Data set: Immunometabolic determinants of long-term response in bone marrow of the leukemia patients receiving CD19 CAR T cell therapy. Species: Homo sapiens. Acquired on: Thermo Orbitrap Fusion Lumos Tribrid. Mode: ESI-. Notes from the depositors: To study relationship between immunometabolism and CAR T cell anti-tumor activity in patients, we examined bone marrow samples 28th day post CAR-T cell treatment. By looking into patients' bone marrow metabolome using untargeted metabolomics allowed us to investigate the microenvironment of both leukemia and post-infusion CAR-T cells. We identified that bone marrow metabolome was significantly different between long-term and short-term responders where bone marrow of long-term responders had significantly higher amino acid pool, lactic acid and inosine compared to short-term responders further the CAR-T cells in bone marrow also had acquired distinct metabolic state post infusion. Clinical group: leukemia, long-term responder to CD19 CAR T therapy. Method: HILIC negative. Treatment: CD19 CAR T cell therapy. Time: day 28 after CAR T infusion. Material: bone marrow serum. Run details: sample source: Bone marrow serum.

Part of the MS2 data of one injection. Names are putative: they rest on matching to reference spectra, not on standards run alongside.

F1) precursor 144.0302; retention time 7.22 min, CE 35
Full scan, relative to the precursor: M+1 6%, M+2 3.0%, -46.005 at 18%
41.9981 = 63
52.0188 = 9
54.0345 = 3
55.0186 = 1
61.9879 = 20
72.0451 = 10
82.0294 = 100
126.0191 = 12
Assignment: Composition C5H6NO4-; not identified further. Estimated probability 1.00.
Peaks:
  126.0191: C5H4NO3- (loss of H2O)
  82.0294: C4H4NO- (loss of CH2O3)
  72.0451: C3H6NO- (loss of C2O3)
  52.0188: C3H2N- (loss of C2H4O4)
  41.9981: CNO- (loss of C4H6O3)

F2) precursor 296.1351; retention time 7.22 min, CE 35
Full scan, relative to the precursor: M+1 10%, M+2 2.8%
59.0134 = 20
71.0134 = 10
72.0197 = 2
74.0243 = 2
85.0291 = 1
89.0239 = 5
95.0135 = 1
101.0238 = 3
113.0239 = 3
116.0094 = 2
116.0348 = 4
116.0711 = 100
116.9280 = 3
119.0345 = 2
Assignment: Tentative composition C11H22NO8-. Estimated probability 0.66.
Peaks:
  116.0711: C5H10NO2- (loss of C6H12O6)
  116.0348: C4H6NO3- (loss of C7H16O5)
  89.0239: C3H5O3-
  71.0134: C3H3O2-
  59.0134: C2H3O2-

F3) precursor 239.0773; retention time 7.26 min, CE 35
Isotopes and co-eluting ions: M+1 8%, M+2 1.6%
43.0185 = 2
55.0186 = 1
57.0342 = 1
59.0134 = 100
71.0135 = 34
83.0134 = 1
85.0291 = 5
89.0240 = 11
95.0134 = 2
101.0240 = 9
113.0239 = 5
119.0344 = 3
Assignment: Composition C8H15O8-; not identified further. Estimated probability 0.99.
Peaks:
  113.0239: C5H5O3- (loss of C3H10O5)
  101.0240: C4H5O3- (loss of C4H10O5)
  89.0240: C3H5O3- (loss of C5H10O5)
  85.0291: C4H5O2- (loss of C4H10O6)
  71.0135: C3H3O2- (loss of C5H12O6)
  59.0134: C2H3O2- (loss of C6H12O6)

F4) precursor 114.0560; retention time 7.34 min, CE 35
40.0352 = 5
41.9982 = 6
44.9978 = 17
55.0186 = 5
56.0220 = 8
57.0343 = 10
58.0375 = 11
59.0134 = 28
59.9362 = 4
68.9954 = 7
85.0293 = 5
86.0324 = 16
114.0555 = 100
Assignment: C5H8NO2-; most likely C5H9NO2 as [M-H]-. No structure assigned. Estimated probability 0.99.
Peaks:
  114.0555: C5H8NO2- precursor
  85.0293: C4H5O2- (loss of CH3N)
  59.0134: C2H3O2- (loss of C3H5N)
  57.0343: C3H5O- (loss of C2H3NO)
  55.0186: C3H3O- (loss of C2H5NO)
  44.9978: CHO2- (loss of C4H7N)
  41.9982: CNO- (loss of C4H8O)
Possible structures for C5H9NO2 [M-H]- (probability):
  0.15 Proline, O=C(O)C1CCCN1
  0.03 2-(azetidin-2-yl)acetic acid, O=C(O)CC1CCN1
  0.82 something else

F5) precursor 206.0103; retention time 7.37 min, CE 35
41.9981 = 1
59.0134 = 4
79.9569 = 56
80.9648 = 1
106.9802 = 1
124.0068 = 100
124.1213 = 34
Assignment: Unknown.

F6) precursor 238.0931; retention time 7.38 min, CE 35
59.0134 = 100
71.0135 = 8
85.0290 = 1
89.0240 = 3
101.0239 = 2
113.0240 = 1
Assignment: Composition C8H16NO7-; not identified further. Estimated probability 0.99.
Peaks:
  71.0135: C3H3O2- (loss of C5H13NO5)
  59.0134: C2H3O2- (loss of C6H13NO5)

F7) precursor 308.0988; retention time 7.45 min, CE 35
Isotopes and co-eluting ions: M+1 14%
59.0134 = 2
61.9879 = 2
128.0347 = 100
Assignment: C11H18NO9-; most likely C11H19NO9 as [M-H]-. No structure assigned. Estimated probability 0.91.
Peaks:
  128.0347: C5H6NO3- (loss of C6H12O6)
Possible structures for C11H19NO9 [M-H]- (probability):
  0.21 NC(CCC(=O)OC1OC(CO)C(O)C(O)C1O)C(=O)O
  0.05 NC(CCC(=O)OC(C=O)C(O)C(O)C(O)CO)C(=O)O
  0.05 NC(CCC(=O)O)C(=O)OCC(O)C(O)C(O)C(O)C=O
  0.69 something else

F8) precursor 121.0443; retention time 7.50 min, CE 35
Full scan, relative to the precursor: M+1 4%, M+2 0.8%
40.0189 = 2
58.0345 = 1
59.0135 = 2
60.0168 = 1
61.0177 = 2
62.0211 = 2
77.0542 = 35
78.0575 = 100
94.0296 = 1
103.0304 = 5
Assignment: Unknown.

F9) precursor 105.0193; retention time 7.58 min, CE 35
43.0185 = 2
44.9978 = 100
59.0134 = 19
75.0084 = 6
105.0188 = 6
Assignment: Composition C3H5O4-; not identified further. Estimated probability 1.00.
Peaks:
  105.0188: C3H5O4- precursor
  75.0084: C2H3O3- (loss of CH2O)
  59.0134: C2H3O2- (loss of CH2O2)
  44.9978: CHO2- (loss of C2H4O2)

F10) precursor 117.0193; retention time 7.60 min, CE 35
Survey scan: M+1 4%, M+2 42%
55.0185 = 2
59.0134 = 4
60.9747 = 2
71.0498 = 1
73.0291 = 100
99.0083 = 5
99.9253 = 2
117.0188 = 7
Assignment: Composition C4H5O4-; not identified further. Estimated probability 1.00.
Peaks:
  117.0188: C4H5O4- precursor
  99.0083: C4H3O3- (loss of H2O)
  73.0291: C3H5O2- (loss of CO2)
  59.0134: C2H3O2- (loss of C2H2O2)

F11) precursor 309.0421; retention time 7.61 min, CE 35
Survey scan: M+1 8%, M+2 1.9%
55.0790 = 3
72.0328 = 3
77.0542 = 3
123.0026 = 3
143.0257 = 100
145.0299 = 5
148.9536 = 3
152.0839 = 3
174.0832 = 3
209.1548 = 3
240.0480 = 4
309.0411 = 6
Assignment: Unassigned.

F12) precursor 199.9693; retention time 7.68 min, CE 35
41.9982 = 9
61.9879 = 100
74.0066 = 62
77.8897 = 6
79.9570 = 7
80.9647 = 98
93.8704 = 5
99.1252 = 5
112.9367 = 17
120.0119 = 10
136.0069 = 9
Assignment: Composition C3H6NO5S2-; not identified further. Class: Carboxylic acids and derivatives. Estimated probability 1.00.
Peaks:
  136.0069: C3H6NO3S- (loss of O2S)
  120.0119: C3H6NO2S- (loss of SO3)
  112.9367: HO3S2- (loss of C3H5NO2)
  80.9647: HO3S- (loss of C3H5NO2S)
  74.0066: C2H4NS- (loss of CH2O5S)
  41.9982: CNO- (loss of C2H6O4S2)

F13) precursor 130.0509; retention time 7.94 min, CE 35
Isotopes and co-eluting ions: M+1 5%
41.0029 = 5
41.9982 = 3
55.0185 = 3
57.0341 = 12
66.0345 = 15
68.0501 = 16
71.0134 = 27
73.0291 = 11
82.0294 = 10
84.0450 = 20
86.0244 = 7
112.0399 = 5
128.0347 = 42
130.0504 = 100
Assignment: Neutral formula C5H9NO3 ([M-H]-); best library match 4-hydroxyproline, SMILES O=C(O)C1CC(O)CN1. (Organic acids and derivatives / Carboxylic acids and derivatives).
Peaks:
  130.0504: C5H8NO3- precursor
  112.0399: C5H6NO2- (loss of H2O)
  86.0244: C3H4NO2- (loss of C2H4O)
  84.0450: C4H6NO- (loss of CH2O2)
  82.0294: C4H4NO- (loss of CH4O2)
  73.0291: C3H5O2- (loss of C2H3NO)
  71.0134: C3H3O2- (loss of C2H5NO)
  68.0501: C4H6N- (loss of CH2O3)
  66.0345: C4H4N- (loss of CH2O2 + H2O)
  57.0341: C3H5O- (loss of C2H3NO2)
  55.0185: C3H3O- (loss of C2H5NO2)

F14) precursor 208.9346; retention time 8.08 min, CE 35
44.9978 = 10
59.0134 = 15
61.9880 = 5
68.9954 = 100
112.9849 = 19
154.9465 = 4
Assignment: Unknown.

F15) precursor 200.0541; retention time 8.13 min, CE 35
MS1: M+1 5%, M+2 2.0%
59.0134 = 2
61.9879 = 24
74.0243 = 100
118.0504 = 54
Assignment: Composition C6H11NNaO5-; not identified further. Another ion of the same compound would help confirm this. Estimated probability 0.95.
Peaks:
  118.0504: C4H8NO3- (loss of C2H3NaO2)
  74.0243: C2H4NO2- (loss of C4H7NaO3)

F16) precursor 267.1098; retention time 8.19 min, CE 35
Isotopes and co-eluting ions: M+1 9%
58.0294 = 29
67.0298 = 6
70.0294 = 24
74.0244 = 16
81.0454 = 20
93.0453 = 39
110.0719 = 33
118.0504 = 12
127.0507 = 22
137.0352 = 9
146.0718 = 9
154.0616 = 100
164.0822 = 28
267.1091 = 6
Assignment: N-Acetyl-L-carnosine, C11H16N4O4, [M-H]-, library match (level 2). SMILES c1nc[nH]c1CC(NC(=O)CCNC(C)=O)C(=O)O. Class: Organic acids and derivatives / Peptidomimetics.
Peaks:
  267.1091: C11H15N4O4- precursor
  164.0822: C8H10N3O- (loss of C3H5NO3)
  154.0616: C6H8N3O2- (loss of C5H7NO2)
  146.0718: C8H8N3- (loss of C3H7NO4)
  137.0352: C6H5N2O2- (loss of C5H10N2O2)
  110.0719: C5H8N3- (loss of C6H7NO4)
  93.0453: C5H5N2- (loss of C6H10N2O4)
  81.0454: C4H5N2- (loss of C7H10N2O4)
  70.0294: C3H4NO- (loss of C8H11N3O3)
  67.0298: C3H3N2-
  58.0294: C2H4NO-

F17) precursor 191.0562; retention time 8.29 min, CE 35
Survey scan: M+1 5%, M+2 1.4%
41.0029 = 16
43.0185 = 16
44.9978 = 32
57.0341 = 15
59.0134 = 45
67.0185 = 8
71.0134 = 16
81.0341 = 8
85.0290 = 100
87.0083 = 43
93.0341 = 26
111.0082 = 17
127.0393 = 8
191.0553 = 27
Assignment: [M-H]- of Quinic acid (C7H12O6); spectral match. OC1(C(=O)O)CC(O)C(O)C(O)C1. (Organic oxygen compounds > Organooxygen compounds).
Peaks:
  191.0553: C7H11O6- precursor
  127.0393: C6H7O3- (loss of CH2O2 + H2O)
  93.0341: C6H5O- (loss of CH6O5)
  87.0083: C3H3O3- (loss of C4H8O3)
  85.0290: C4H5O2- (loss of C3H6O4)
  81.0341: C5H5O- (loss of C2H6O5)
  71.0134: C3H3O2- (loss of C4H8O4)
  67.0185: C4H3O- (loss of C3H8O5)
  59.0134: C2H3O2- acetate or sugar cross-ring ion
  57.0341: C3H5O- (loss of C4H6O5)
  44.9978: CHO2- (loss of C6H10O4)
  43.0185: C2H3O- (loss of C5H8O5)
  41.0029: C2HO- (loss of C5H10O5)

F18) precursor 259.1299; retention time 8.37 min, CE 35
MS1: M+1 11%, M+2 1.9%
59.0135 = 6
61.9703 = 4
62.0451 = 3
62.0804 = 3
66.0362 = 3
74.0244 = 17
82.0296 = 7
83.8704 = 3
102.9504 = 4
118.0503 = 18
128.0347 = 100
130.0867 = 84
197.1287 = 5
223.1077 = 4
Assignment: Composition C11H19N2O5-; not identified further. Class: Carboxylic acids and derivatives. Estimated probability 1.00.
Peaks:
  223.1077: C11H15N2O3- (loss of 2 H2O)
  197.1287: C10H17N2O2- (loss of CH2O3)
  130.0867: C6H12NO2- (loss of C5H7NO3)
  128.0347: C5H6NO3- (loss of C6H13NO2)
  118.0503: C4H8NO3- (loss of C7H11NO2)
  82.0296: C4H4NO- (loss of C7H15NO4)
  74.0244: C2H4NO2- (loss of C9H15NO3)
  59.0135: C2H3O2-

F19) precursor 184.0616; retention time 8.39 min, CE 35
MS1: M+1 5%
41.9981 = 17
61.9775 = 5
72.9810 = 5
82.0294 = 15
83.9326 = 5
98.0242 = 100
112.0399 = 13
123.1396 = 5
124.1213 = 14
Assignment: C8H10NO4-; most likely C8H11NO4 as [M-H]-. No structure assigned. Estimated probability 0.95.
Peaks:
  112.0399: C5H6NO2- (loss of C3H4O2)
  98.0242: C4H4NO2- (loss of C4H6O2)
  82.0294: C4H4NO- (loss of C4H6O3)
  41.9981: CNO- (loss of C7H10O3)
Possible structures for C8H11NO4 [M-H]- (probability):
  0.26 2-(2,5-dioxopyrrolidin-1-yl)butanoic acid, CCC(C(=O)O)N1C(=O)CCC1=O
  0.74 something else

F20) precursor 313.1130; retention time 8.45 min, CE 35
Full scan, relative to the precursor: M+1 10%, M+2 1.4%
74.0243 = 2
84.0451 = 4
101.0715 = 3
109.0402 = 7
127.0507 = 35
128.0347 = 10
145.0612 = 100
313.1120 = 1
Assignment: Composition C10H18N4NaO6-; not identified further. Another ion of the same compound would help confirm this. Estimated probability 0.95.
Peaks:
  313.1120: C10H18N4NaO6- precursor
  145.0612: C5H9N2O3- (loss of C5H9N2NaO3)
  128.0347: C5H6NO3- (loss of C5H12N3NaO3)
  127.0507: C5H7N2O2- (loss of C5H11N2NaO4)
  109.0402: C5H5N2O-

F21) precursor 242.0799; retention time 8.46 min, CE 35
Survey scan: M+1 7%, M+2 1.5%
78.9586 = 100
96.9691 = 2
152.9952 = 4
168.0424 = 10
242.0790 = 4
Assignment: C7H17NO6P-; most likely C7H18NO6P as [M-H]-. No structure assigned. Estimated probability 0.95.
Peaks:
  242.0790: C7H17NO6P- precursor
  168.0424: C4H11NO4P- (loss of C3H6O2)
  152.9952: C3H6O5P- (loss of C4H11NO)
  78.9586: O3P- (loss of C7H17NO3)
Possible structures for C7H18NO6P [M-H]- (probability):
  0.30 CN(C)CCOP(=O)(O)OCC(O)CO
  0.03 NCCCCOP(=O)(O)OCC(O)CO (in silico)
  0.67 something else

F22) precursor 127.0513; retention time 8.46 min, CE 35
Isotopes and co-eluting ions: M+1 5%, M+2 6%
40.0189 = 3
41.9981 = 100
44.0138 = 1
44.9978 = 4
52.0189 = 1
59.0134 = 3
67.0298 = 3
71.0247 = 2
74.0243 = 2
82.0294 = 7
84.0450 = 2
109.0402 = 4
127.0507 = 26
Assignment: Composition C5H7N2O2-; not identified further. Estimated probability 0.99.
Peaks:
  127.0507: C5H7N2O2- precursor
  82.0294: C4H4NO- (loss of CH3NO)
  41.9981: CNO- (loss of C4H7NO)

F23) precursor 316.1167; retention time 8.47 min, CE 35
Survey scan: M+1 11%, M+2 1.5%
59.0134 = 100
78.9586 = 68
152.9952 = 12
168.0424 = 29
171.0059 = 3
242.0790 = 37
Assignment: Composition C10H23NO8P-; not identified further. Class: Glycerophospholipids. Estimated probability 1.00.
Peaks:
  242.0790: C7H17NO6P- (loss of C3H6O2)
  168.0424: C4H11NO4P- (loss of C6H12O4)
  152.9952: C3H6O5P- (loss of C7H17NO3)
  78.9586: O3P-
  59.0134: C2H3O2-

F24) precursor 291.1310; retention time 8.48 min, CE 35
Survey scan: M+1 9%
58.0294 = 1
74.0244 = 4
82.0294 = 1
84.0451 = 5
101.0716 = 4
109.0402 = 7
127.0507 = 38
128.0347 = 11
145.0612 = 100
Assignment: Composition C10H19N4O6-; not identified further. Class: Carboxylic acids and derivatives. Estimated probability 1.00.
Peaks:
  145.0612: C5H9N2O3- (loss of C5H10N2O3)
  128.0347: C5H6NO3- (loss of C5H13N3O3)
  127.0507: C5H7N2O2- (loss of C5H12N2O4)
  109.0402: C5H5N2O- (loss of C5H14N2O5)
  84.0451: C4H6NO-

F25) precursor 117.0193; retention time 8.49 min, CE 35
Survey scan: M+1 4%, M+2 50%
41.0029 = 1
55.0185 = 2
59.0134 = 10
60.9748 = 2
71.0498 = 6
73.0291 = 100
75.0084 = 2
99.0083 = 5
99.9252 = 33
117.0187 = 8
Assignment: Composition C4H5O4-; not identified further. Estimated probability 1.00.
Peaks:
  117.0187: C4H5O4- precursor
  99.0083: C4H3O3- (loss of H2O)
  73.0291: C3H5O2- (loss of CO2)
  59.0134: C2H3O2- (loss of C2H2O2)

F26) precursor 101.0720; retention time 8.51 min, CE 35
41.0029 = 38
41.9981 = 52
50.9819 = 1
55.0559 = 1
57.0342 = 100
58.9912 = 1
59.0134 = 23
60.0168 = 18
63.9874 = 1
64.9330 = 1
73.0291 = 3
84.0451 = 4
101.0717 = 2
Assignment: C4H9N2O-; most likely C4H10N2O as [M-H]-. No structure assigned. Estimated probability 0.97.
Peaks:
  101.0717: C4H9N2O- precursor
  84.0451: C4H6NO- (loss of NH3)
  57.0342: C3H5O- (loss of CH4N2)
  41.9981: CNO- (loss of C3H9N)
  41.0029: C2HO- (loss of C2H8N2)

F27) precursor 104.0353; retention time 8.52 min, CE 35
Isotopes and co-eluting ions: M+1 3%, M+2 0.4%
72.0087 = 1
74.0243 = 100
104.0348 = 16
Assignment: C3H7NO3, seen as [M-H]-; assigned to SERINE, NC(CO)C(=O)O. Class: Carboxylic acids and derivatives. Estimated probability 0.91.
Peaks:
  104.0348: C3H6NO3- precursor
  74.0243: C2H4NO2- glycinate
Possible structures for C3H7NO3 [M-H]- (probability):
  0.91 SERINE, NC(CO)C(=O)O
  0.09 something else

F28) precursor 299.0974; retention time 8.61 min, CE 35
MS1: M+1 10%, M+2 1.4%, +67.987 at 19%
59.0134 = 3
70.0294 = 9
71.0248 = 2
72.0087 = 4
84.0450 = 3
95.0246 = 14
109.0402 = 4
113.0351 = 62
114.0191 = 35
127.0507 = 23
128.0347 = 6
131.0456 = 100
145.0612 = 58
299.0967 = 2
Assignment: Ion C13H17FN2O3P-; neutral C13H18FN2O3P, RDBE 6; structure open.

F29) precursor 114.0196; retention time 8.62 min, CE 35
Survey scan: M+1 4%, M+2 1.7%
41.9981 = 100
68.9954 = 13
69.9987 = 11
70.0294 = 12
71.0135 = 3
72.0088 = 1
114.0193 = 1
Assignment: Composition C4H4NO3-; not identified further. Estimated probability 0.99.
Peaks:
  114.0193: C4H4NO3- precursor
  70.0294: C3H4NO- (loss of CO2)
  41.9981: CNO- (loss of C3H4O2)

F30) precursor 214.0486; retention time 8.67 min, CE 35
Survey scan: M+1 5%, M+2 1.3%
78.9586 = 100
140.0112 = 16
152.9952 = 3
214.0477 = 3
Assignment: Composition C5H13NO6P-; not identified further. Class: Glycerophospholipids. Estimated probability 1.00.
Peaks:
  214.0477: C5H13NO6P- precursor
  140.0112: C2H7NO4P- (loss of C3H6O2)
  78.9586: O3P- (loss of C5H13NO3)

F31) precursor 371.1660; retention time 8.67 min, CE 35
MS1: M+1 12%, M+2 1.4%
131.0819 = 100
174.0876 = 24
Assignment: Composition C12H24N6NaO6-; not identified further. Another ion of the same compound would help confirm this. Estimated probability 0.98.
Peaks:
  174.0876: C6H12N3O3- (loss of C6H12N3NaO3)
  131.0819: C5H11N2O2-

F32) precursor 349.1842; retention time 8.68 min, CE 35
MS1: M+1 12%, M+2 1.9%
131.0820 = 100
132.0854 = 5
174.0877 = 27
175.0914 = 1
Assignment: Composition C12H25N6O6-; not identified further. Class: Carboxylic acids and derivatives. Estimated probability 1.00.
Peaks:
  174.0877: C6H12N3O3- (loss of C6H13N3O3)
  131.0820: C5H11N2O2-

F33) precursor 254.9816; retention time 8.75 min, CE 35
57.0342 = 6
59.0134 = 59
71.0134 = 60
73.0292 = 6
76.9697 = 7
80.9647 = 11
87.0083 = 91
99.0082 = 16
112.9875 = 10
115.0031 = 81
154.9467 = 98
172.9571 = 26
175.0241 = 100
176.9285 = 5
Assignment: C6H7O9S-; most likely C6H8O9S as [M-H]-. No structure assigned. Estimated probability 0.99.
Peaks:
  175.0241: C6H7O6- (loss of SO3)
  115.0031: C4H3O4- (loss of C2H4O5S)
  112.9875: C4HO4- (loss of C2H6O5S)
  99.0082: C4H3O3- (loss of C2H4O6S)
  87.0083: C3H3O3- (loss of C3H4O6S)
  80.9647: HO3S- (loss of C6H6O6)
  76.9697: CHO2S- (loss of C5H6O7)
  73.0292: C3H5O2- (loss of C3H2O7S)
  71.0134: C3H3O2- (loss of C3H4O7S)
  59.0134: C2H3O2- (loss of C4H4O7S)
  57.0342: C3H5O- (loss of C3H2O8S)
Possible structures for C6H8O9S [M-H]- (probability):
  0.11 Ascorbic acid 3-sulfate, O=C1OC(C(O)CO)C(OS(=O)(=O)O)=C1O
  0.11 ascorbic acid 2-sulfate, O=C1OC(C(O)CO)C(O)=C1OS(=O)(=O)O
  0.78 something else
